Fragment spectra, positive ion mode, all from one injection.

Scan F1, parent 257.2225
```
(81.0701,5) = C6H9+
(95.0857,10) = C7H11+
(97.1016,4)
(109.1013,3)
(121.1014,7) = C9H13+
(135.1166,4)
(138.1279,3)
(177.1641,8) = C13H21+ (CH8N2O2 lost)
(194.1904,22) = C13H24N+ (CH5NO2 lost)
(212.2013,3)
(222.1863,4)
(240.1962,100) = C14H26NO2+ (NH3 lost)
(242.1054,3)
(257.2238,6) = C14H29N2O2+ (precursor)
```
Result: Ion C14H29N2O2+, likely [M+H]+ of C14H28N2O2; structure open. Likely class: Fatty Acyls. Eluted at 7.0 min.
Chance of each structure: 0.44 tetradecanediamide, NC(=O)CCCCCCCCCCCCC(N)=O as [M+H]+; 0.07 13-cyanotridecanoic acid, N#CCCCCCCCCCCCCC(=O)O as [M+NH4]+; 0.49 other

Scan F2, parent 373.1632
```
(157.1014,4) = C12H13+
(171.1169,4) = C13H15+
(185.1332,4) = C14H17+
(225.1281,4) = C16H17O+
(281.1544,5) = C19H21O2+ (C2H4O4 lost)
(285.1508,4)
(309.1856,5)
(327.1591,6) = C20H23O4+ (CH2O2 lost)
(327.1949,6)
(337.1802,4)
(355.1544,10) = C21H23O5+ (H2O lost)
(355.1932,9)
(356.0157,7)
(373.1629,100) = C21H25O6+ (precursor)
```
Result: Ion formula C21H25O6+; adduct and structure open. Possibly formed in the source. Eluted at 7.0 min.

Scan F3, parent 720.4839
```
(107.0856,4) = C8H11+
(111.0808,2) = C7H11O+
(119.0857,3) = C9H11+
(139.0756,3) = C8H11O2+
(164.1436,50) = C11H18N+
(177.1514,4)
(204.1754,3) = C14H22N+
(206.1908,2) = C14H24N+
(220.2070,2)
(354.2796,3) = C24H36NO+
(372.2897,7) = C24H38NO2+
(684.4646,4) = C44H62NO5+ (2 H2O lost)
(702.4744,18) = C44H64NO6+ (H2O lost)
(720.4843,100) = C44H66NO7+ (precursor)
```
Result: Ion C44H66NO7+, likely [M+H]+ of C44H65NO7; structure open. Likely class: Azepines. Eluted at 8.4 min.
Chance of each structure for C44H65NO7 [M+H]+: 0.48 C=C1CCCC2=NCC(C)C(C)CC23CCC(C2(C)C=C(C)C(=O)O2)=C(C)C3C=C(C)C(O)CC2OC3(CCC4(OC(CCC4(C)O)C1)O3)CC2C; 0.52 other

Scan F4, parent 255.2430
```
(81.0701,6) = C6H9+
(84.0807,4) = C5H10N+
(93.0701,5) = C7H9+
(95.0857,9) = C7H11+
(98.9842,7)
(107.0854,5) = C8H11+
(109.1012,12) = C8H13+
(121.1013,5) = C9H13+
(195.1381,26)
(210.1856,73) = C13H24NO+ (C2H7N lost)
(214.2530,29)
(237.1850,4)
(238.2168,48) = C15H28NO+ (NH3 lost)
(255.2433,100) = C15H31N2O+ (precursor)
```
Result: Ion formula C15H31N2O+; adduct and structure open. Eluted at 9.4 min.

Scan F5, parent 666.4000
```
(82.0655,8) = C5H8N+
(86.0967,11) = C5H12N+
(91.8667,6)
(94.0653,5) = C6H8N+
(104.1072,25) = C5H14NO+
(184.0734,60) = C9H12O4+•
(215.0255,5)
(234.9112,5)
(248.0984,5)
(253.3118,6)
(418.8102,6)
(648.3913,60) = C39H54NO7+ (H2O lost)
(666.4023,100) = C39H56NO8+ (precursor)
```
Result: Precursor ion composition C39H56NO8+; no structure assigned. Eluted at 9.7 min.

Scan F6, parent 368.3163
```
(79.0545,6) = C6H7+
(81.0702,19) = C6H9+
(83.0858,7) = C6H11+
(85.1014,8) = C6H13+
(93.0701,11) = C7H9+
(95.0857,20) = C7H11+
(107.0857,13) = C8H11+
(109.1013,16) = C8H13+
(121.1013,13) = C9H13+
(133.1013,8) = C10H13+
(165.1275,6) = C11H17O+
(333.2790,100) = C22H37O2+ (H2O + NH3 lost)
(350.3072,17)
(351.2901,47) = C22H39O3+ (NH3 lost)
```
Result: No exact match. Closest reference: 5-(1,2,4a,5-tetramethyl-7-oxo-3,4,8,8a-tetrahydro-2H-naphthalen-1-yl)-3-methylpentanoic acid, CC1=CC(=O)CC2C1(C)CCC(C)C2(C)CCC(C)CC(=O)O ([M+NH4]+ 338.2690), shifted by +30.0470 (+C2H6). Ion C22H42NO3+, neutral C22H38O3. The scaffold is a hypothesis. Eluted at 10.2 min.

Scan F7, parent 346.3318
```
(81.0701,1)
(85.1014,2) = C6H13+
(87.1066,1)
(88.0758,10) = C4H10NO+
(95.0855,1)
(113.0599,5) = C6H9O2+
(118.0864,4) = C5H12NO2+
(122.0811,6) = C4H12NO3+
(133.1024,1)
(141.0914,2) = C8H13O2+
(147.1172,1)
(298.3107,35) = C19H40NO+ (CH4O2 lost)
(328.3214,3) = C20H42NO2+ (H2O lost)
(346.3322,100) = C20H44NO3+ (precursor)
```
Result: Ion formula C20H44NO3+; adduct and structure open. Likely class: Organonitrogen compounds. Eluted at 10.2 min.
Chance of each structure for C20H44NO3 [M]+: 0.18 CCCCCCCCCCCCCCCC[N+](O)(CCO)CCO (in silico); 0.82 other

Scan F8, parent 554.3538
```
(81.0337,54) = C5H5O+
(81.0702,9) = C6H9+
(85.1011,10) = C6H13+
(95.0857,20) = C7H11+
(97.0284,13) = C5H5O2+
(99.0442,10) = C5H7O2+
(109.0285,14) = C6H5O2+
(109.1013,15) = C8H13+
(123.1169,8) = C9H15+
(127.0391,26) = C6H7O3+
(187.0603,100) = C8H11O5+
(211.2059,47) = C14H27O+
(355.2482,9)
(397.2593,48)
```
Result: Ion C26H52NO11+, likely [M+NH4]+ of C26H48O11; structure open. Likely class: Saccharolipids. Eluted at 10.3 min.

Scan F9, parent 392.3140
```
(111.9929,1)
(128.1436,1) = C8H18N+
(149.0237,17)
(150.0268,8)
(167.0339,1)
(226.0420,1)
(226.0628,1)
(227.0401,1)
(228.0410,1)
(236.1623,24) = C12H23NNaO2+
(250.1781,11) = C13H25NNaO2+
(302.0611,2)
(351.1941,1)
(392.3144,100) = C22H43NNaO3+ (precursor)
```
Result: Ion formula C22H43NNaO3+; adduct and structure open. This ion alone may not settle the call. Eluted at 10.5 min.

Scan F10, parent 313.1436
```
(91.0543,100) = C7H7+
(95.0858,2)
(109.1014,2)
(149.0235,47) = C8H5O3+
```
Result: Ion formula C19H21O4+; adduct and structure open. Likely class: Benzene and substituted derivatives. Eluted at 10.6 min.

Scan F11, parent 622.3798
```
(81.0338,31) = C5H5O+
(81.0701,17) = C6H9+
(95.0856,38) = C7H11+
(109.0285,83) = C6H5O2+
(109.1013,30) = C8H13+
(121.1014,16) = C9H13+
(127.0391,100) = C6H7O3+
(135.1168,13) = C10H15+
(169.0498,10) = C8H9O4+
(209.1902,28) = C14H25O+
(257.1022,75) = C12H17O6+
(317.2118,14) = C20H29O3+
(395.2437,11)
(423.2739,18)
```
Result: Ion C30H56NO12+, likely [M+NH4]+ of C30H52O12; structure open. Eluted at 10.6 min.

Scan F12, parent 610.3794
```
(81.0337,36) = C5H5O+
(81.0701,13) = C6H9+
(85.1012,7) = C6H13+
(95.0856,21) = C7H11+
(97.0285,7) = C5H5O2+
(97.1012,7) = C7H13+
(109.0285,100) = C6H5O2+
(109.1012,12) = C8H13+
(123.1170,8) = C9H15+
(127.0391,69) = C6H7O3+
(211.2058,21) = C14H27O+
(229.0710,21) = C10H13O6+
(243.0866,51) = C11H15O6+
(411.2745,19)
```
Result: Ion C29H56NO12+, likely [M+NH4]+ of C29H52O12; structure open. Likely class: Saccharolipids. Eluted at 10.7 min.

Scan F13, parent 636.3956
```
(81.0337,29) = C5H5O+
(81.0701,21) = C6H9+
(95.0856,16) = C7H11+
(97.0284,9) = C5H5O2+
(109.0285,100) = C6H5O2+
(109.1013,11) = C8H13+
(121.1011,9) = C9H13+
(123.1168,10) = C9H15+
(127.0391,64) = C6H7O3+
(135.1170,8) = C10H15+
(237.2215,29) = C16H29O+
(243.0866,73) = C11H15O6+
(345.2422,10) = C22H33O3+
(437.2893,13)
```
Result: Ion C31H58NO12+, likely [M+NH4]+ of C31H54O12; structure open. Eluted at 10.8 min.

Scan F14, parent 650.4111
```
(81.0338,16) = C5H5O+
(81.0702,12) = C6H9+
(95.0856,19) = C7H11+
(99.0804,53) = C6H11O+
(103.0393,12) = C4H7O3+
(109.0286,59) = C6H5O2+
(109.1014,12) = C8H13+
(121.1015,11) = C9H13+
(127.0391,100) = C6H7O3+
(169.0503,32) = C8H9O4+
(187.0603,40) = C8H11O5+
(209.1909,11) = C14H25O+
(257.1023,26) = C12H17O6+
(285.1344,28) = C14H21O6+
```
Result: Ion C32H60NO12+, likely [M+NH4]+ of C32H56O12; structure open. Likely class: Saccharolipids. Eluted at 10.8 min.

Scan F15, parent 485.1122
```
(81.0337,13)
(81.0702,16) = C6H9+
(91.8675,7)
(95.0859,18) = C7H11+
(99.0445,7) = C5H7O2+
(109.0285,23) = C6H5O2+
(127.0392,27)
(144.1494,8)
(155.1078,7) = C9H15O2+
(193.8926,8)
(278.7715,9)
(294.3480,8)
(468.3203,9)
(485.1127,100) = C23H21F3N2NaO3S+ (precursor)
```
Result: Ion formula C23H21F3N2NaO3S+; adduct and structure open. This ion alone may not settle the call. Eluted at 10.9 min.

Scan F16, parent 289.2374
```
(75.0443,3)
(85.1012,8) = C6H13+
(103.0392,51) = C4H7O3+
(117.0547,100) = C5H9O3+
(135.0654,25) = C5H11O4+
(174.9263,3)
(189.1792,3)
(221.8692,3)
```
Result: Ion C16H33O4+, likely [M+H]+ of C16H32O4; structure open. Eluted at 11.1 min.

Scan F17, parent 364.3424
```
(82.0654,46)
(83.0494,8) = C5H7O+
(83.0856,5) = C6H11+
(85.1013,16) = C6H13+
(89.0598,100)
(91.8643,2)
(97.0650,3)
(97.1012,2)
(100.0757,20)
(107.0707,8) = C4H11O3+
(133.0860,29)
(149.0241,2)
(151.0966,71) = C6H15O4+
(347.3154,18) = C20H43O4+ (NH3 lost)
```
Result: Ion formula C20H46NO4+; adduct and structure open. Likely class: Organooxygen compounds. Eluted at 11.4 min.

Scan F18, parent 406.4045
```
(83.0858,5) = C6H11+
(95.0856,3)
(97.1012,2)
(142.1591,100) = C9H20N+
(283.2633,34)
(406.4044,22) = C27H52NO+ (precursor)
```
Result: Ion formula C27H52NO+; adduct and structure open. Likely class: Fatty Acyls. Eluted at 11.4 min.

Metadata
Source given for the study: environmental samples
Acquired on: Q Exactive
Sample: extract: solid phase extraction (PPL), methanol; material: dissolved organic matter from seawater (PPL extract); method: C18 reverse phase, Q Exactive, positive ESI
Study: Lab ETNP 2017 and 2018
MassIVE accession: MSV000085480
